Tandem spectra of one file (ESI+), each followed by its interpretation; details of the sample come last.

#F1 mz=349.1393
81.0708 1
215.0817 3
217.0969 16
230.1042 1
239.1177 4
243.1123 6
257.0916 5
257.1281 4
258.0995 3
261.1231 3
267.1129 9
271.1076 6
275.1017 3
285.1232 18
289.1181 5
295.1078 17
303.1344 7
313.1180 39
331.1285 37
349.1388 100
The ion is C17H21N2O6+. Energy setting: 27.5.
Peaks:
215.0817: C12H11N2O2+
217.0969: C12H13N2O2+
239.1177: C15H15N2O+
243.1123: C14H15N2O2+
257.0916: C14H13N2O3+
257.1281: C15H17N2O2+
261.1231: C14H17N2O3+
267.1129: C16H15N2O2+
271.1076: C15H15N2O3+
285.1232: C16H17N2O3+
289.1181: C15H17N2O4+
295.1078: C17H15N2O3+
303.1344: C16H19N2O4+
313.1180: C17H17N2O4+
331.1285: C17H19N2O5+
349.1388: precursor

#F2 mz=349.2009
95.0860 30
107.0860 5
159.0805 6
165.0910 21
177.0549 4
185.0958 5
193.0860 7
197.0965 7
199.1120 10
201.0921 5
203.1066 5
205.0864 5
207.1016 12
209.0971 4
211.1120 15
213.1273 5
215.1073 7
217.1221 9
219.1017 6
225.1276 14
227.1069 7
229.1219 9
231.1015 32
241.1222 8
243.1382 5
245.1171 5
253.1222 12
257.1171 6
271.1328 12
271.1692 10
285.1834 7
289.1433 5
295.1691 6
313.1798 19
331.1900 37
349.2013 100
The ion is C20H29O5+. Energy setting: 27.5.
Peaks:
95.0860: C7H11+
107.0860: C8H11+
159.0805: C11H11O+
165.0910: C10H13O2+
177.0549: C10H9O3+
185.0958: C13H13O+
193.0860: C11H13O3+
199.1120: C14H15O+
201.0921: C13H13O2+
203.1066: C13H15O2+
205.0864: C12H13O3+
207.1016: C12H15O3+
213.1273: C15H17O+
215.1073: C14H15O2+
217.1221: C14H17O2+
219.1017: C13H15O3+
229.1219: C15H17O2+
231.1015: C14H15O3+
243.1382: C16H19O2+
245.1171: C15H17O3+
253.1222: C17H17O2+
271.1328: C17H19O3+
271.1692: C18H23O2+
289.1433: C17H21O4+
295.1691: C20H23O2+
313.1798: C20H25O3+
331.1900: C20H27O4+
349.2013: precursor

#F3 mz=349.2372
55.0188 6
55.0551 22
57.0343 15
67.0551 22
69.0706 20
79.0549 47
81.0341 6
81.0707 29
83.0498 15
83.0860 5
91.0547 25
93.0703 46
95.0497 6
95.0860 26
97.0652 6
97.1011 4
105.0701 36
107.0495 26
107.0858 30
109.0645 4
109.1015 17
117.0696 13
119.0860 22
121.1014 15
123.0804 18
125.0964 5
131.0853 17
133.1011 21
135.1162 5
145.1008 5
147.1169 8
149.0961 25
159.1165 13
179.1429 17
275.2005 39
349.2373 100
The ion is C21H33O4+. Energy setting: 27.5.
Ranked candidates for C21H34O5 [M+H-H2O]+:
0.38 CCC=CCC1C(=O)C=CC1CCCCCCCC(=O)OCC(O)CO
0.62 none of these
Peaks:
55.0188: C3H3O+
55.0551: C4H7+
57.0343: C3H5O+
67.0551: C5H7+
69.0706: C5H9+
79.0549: C6H7+
81.0341: C5H5O+
81.0707: C6H9+
83.0498: C5H7O+
83.0860: C6H11+
91.0547: C7H7+
93.0703: C7H9+
95.0497: C6H7O+
95.0860: C7H11+
97.0652: C6H9O+
97.1011: C7H13+
105.0701: C8H9+
107.0495: C7H7O+
107.0858: C8H11+
109.0645: C7H9O+
109.1015: C8H13+
117.0696: C9H9+
119.0860: C9H11+
121.1014: C9H13+
123.0804: C8H11O+
125.0964: C8H13O+
131.0853: C10H11+
133.1011: C10H13+
135.1162: C10H15+
145.1008: C11H13+
147.1169: C11H15+
149.0961: C10H13O+
159.1165: C12H15+
179.1429: C12H19O+
275.2005: C18H27O2+
349.2373: precursor

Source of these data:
Organism listed for the study: Taxus wallichiana var. chinensis
MS platform: Q Exactive
Title: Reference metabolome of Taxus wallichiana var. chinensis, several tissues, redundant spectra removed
